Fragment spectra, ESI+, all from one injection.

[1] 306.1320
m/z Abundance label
121.0277 429 C7H5O2+
147.0419 376
163.0756 143 C10H11O2+
173.0590 250 C11H9O2+
177.0532 152 C10H9O3+
201.0518 149
219.0652 999 C12H11O4+
220.0677 179
304.1163 281
306.1332 244 C16H20NO5+ (precursor)
Interpretation: Ion formula C16H20NO5+; adduct and structure open. Elutes at 1.1 min.

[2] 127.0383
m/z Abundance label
81.0332 913 C5H5O+
97.0297 39
109.0279 999 C6H5O2+
110.0341 123
Interpretation: Ion formula C6H7O3+; adduct and structure open. Elutes at 0.5 min.

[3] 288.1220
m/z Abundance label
109.0282 77 C6H5O2+
111.0430 141 C6H7O2+
178.0849 162 C10H12NO2+
180.0661 73
240.0995 124
244.0954 128 C14H14NO3+
269.1037 135 C16H15NO3+•
270.1100 81 C16H16NO3+
286.1066 999
288.1226 266 C16H18NO4+ (precursor)
Interpretation: Best formula C16H17NO4 as [M+H]+; not identified further. Elutes at 1.2 min.

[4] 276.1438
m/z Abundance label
86.0964 132 C5H12N+
87.0314 150
128.1056 156 C7H14NO+
143.0572 148
161.0674 302
212.1280 422 C11H18NO3+
230.1379 999 C11H20NO4+
242.1031 126
258.1329 340 C12H20NO5+
276.1426 133 C12H22NO6+ (precursor)
Interpretation: Ion formula C12H22NO6+; adduct and structure open. Likely class: Carboxylic acids and derivatives. Elutes at 0.4 min.

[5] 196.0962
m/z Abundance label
96.0439 999 C5H6NO+
97.0290 46 C5H5O2+
105.0340 51 C7H5O+
123.0445 54 C7H7O2+
136.0743 79 C8H10NO+
138.0637 121
150.0513 53
150.0902 60 C9H12NO+
178.0836 65
196.0957 234 C10H14NO3+ (precursor)
Interpretation: Ion formula C10H14NO3+; adduct and structure open. Elutes at 0.6 min.
Ranked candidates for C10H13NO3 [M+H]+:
- 18% 5-(4-oxo-1-pyridinyl)pentanoic acid, O=C(O)CCCCn1ccc(=O)cc1
- 4% 5-(2-oxo-1-pyridinyl)pentanoic acid, O=C(O)CCCCn1ccccc1=O
- 78% other

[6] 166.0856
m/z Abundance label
93.0693 60 C7H9+
103.0536 629 C8H7+
104.0562 57
105.0442 94
120.0801 999 C8H10N+
121.0841 74
122.0589 47
123.0669 57
164.1066 166
166.0850 61 C9H12NO2+ (precursor)
Interpretation: Tentative: Phenylalanine (C9H11NO2, [M+H]+), c1ccccc1CC(N)C(=O)O, or a close isomer. Class: Organic acids and derivatives / Carboxylic acids and derivatives. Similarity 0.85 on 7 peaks. Elutes at 0.5 min.

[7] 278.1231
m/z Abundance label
100.0743 202
128.0698 717 C6H10NO2+
196.0966 199 C10H14NO3+
198.1119 209 C10H16NO3+
214.1069 970 C10H16NO4+
216.1228 482 C10H18NO4+
232.1166 527 C10H18NO5+
242.1015 999 C11H16NO5+
244.1163 218
260.1125 860 C11H18NO6+
Interpretation: C11H20NO7+; most likely C11H19NO7 as [M+H]+. No structure assigned. Likely class: Carboxylic acids and derivatives. Elutes at 0.3 min.
Ranked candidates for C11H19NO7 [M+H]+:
- 25% O=C(CN1CCCC1C(=O)O)C(O)C(O)C(O)CO
- 12% O=C(O)C1CCCN1CC1(O)OCC(O)C(O)C1O
- 7% N-(1-Deoxy-1-fructosyl)proline, O=C(O)C1CCCN1CC1(O)OC(CO)C(O)C1O
- 5% O=C(O)C1CCCN1C1C(O)OC(CO)C(O)C1O
- 51% other

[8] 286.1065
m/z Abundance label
109.0263 146
178.0864 129 C10H12NO2+
242.0805 262 C14H12NO3+
243.0846 71
244.0962 792 C14H14NO3+
245.1048 246 C14H15NO3+•
268.0972 71 C16H14NO3+
270.1120 142
284.0863 146
286.1065 999 C16H16NO4+ (precursor)
Interpretation: Best ion formula, uncertain: C16H16NO4+. Elutes at 0.9 min.

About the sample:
Source given for the study: food metagenome
Acquired on: maXis
Run details: food category: food_source_plant; material: Balsamic_vinegar; extract: ethanol-water (9:1); setting: liquid; method: C18 reverse phase UHPLC, ESI positive, Bruker maXis impact HD
Project: GFOP - Food - Beverage - Data set 1
MassIVE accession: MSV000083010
